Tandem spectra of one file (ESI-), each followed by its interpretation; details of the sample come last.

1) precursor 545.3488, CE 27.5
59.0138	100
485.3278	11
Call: The ion is C32H49O7-. Confidence 0.97.
Peak formulas, by exact mass: m/z 485.3278 C30H45O5- loss of C2H4O2 | m/z 59.0138 C2H3O2-

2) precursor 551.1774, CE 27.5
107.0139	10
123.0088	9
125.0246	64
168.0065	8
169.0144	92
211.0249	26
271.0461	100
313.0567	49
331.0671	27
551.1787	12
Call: C26H31O13-; most likely C26H32O13 as [M-H]-. No structure assigned. Confidence 0.99.
Peak formulas, by exact mass: m/z 551.1787 C26H31O13- precursor | m/z 331.0671 C13H15O10- | m/z 313.0567 C13H13O9- | m/z 271.0461 C11H11O8- | m/z 211.0249 C9H7O6- | m/z 169.0144 C7H5O5- | m/z 125.0246 C6H5O3-

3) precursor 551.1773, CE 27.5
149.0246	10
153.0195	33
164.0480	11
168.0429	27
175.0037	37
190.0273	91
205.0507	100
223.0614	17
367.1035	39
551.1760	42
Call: C26H31O13-; most likely C26H32O13 as [M-H]-. No structure assigned. Confidence 0.98.
Peak formulas, by exact mass: m/z 551.1760 C26H31O13- precursor | m/z 367.1035 C17H19O9- | m/z 223.0614 C11H11O5- | m/z 205.0507 C11H9O4- | m/z 190.0273 C10H6O4-• | m/z 168.0429 C8H8O4-• | m/z 164.0480 C9H8O3-• | m/z 153.0195 C7H5O4- | m/z 149.0246 C8H5O3-

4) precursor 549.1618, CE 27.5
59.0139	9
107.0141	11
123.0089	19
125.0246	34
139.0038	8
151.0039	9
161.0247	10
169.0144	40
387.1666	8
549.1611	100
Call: C26H29O13-; most likely C26H30O13 as [M-H]-. No structure assigned. Confidence 0.82.
Peak formulas, by exact mass: m/z 549.1611 C26H29O13- precursor | m/z 169.0144 C7H5O5- | m/z 161.0247 C9H5O3- | m/z 125.0246 C6H5O3- | m/z 59.0139 C2H3O2-

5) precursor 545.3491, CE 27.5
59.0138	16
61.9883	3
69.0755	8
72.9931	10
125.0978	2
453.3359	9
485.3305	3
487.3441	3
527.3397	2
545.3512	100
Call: The ion is C32H49O7-. Confidence 0.95.
Peak formulas, by exact mass: m/z 545.3512 C32H49O7- precursor | m/z 527.3397 C32H47O6- loss of H2O | m/z 487.3441 C30H47O5- loss of C2H2O2 | m/z 125.0978 C8H13O- | m/z 72.9931 C2HO3- | m/z 59.0138 C2H3O2-

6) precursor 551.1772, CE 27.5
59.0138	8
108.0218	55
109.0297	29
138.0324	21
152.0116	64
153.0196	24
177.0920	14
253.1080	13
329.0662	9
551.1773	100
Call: C26H31O13-; most likely C26H32O13 as [M-H]-. No structure assigned. Confidence 0.95.
Peak formulas, by exact mass: m/z 551.1773 C26H31O13- precursor | m/z 329.0662 C17H13O7- | m/z 253.1080 C13H17O5- | m/z 177.0920 C11H13O2- | m/z 153.0196 C7H5O4- | m/z 152.0116 C7H4O4-• | m/z 138.0324 C7H6O3-• | m/z 109.0297 C6H5O2- | m/z 108.0218 C6H4O2-• | m/z 59.0138 C2H3O2-

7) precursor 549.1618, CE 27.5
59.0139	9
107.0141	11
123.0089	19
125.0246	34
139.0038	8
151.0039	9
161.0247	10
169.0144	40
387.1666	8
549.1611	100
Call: C26H29O13-; most likely C26H30O13 as [M-H]-. No structure assigned. Confidence 0.82.
Peak formulas, by exact mass: m/z 549.1611 C26H29O13- precursor | m/z 169.0144 C7H5O5- | m/z 161.0247 C9H5O3- | m/z 125.0246 C6H5O3- | m/z 59.0139 C2H3O2-

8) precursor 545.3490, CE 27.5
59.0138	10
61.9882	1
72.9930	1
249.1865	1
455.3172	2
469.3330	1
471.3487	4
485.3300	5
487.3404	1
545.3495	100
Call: The ion is C32H49O7-. Confidence 0.98.
Peak formulas, by exact mass: m/z 545.3495 C32H49O7- precursor | m/z 471.3487 C30H47O4- loss of C2H2O3 | m/z 469.3330 C30H45O4- loss of C2H4O3 | m/z 455.3172 C29H43O4- loss of C3H6O3 | m/z 249.1865 C16H25O2- | m/z 72.9930 C2HO3- | m/z 59.0138 C2H3O2-

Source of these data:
Organism listed for the study: Callistemon rigidus
Instrument: Q Exactive
Study: Reference metabolome of Callistemon rigidus, several tissues, redundant spectra removed
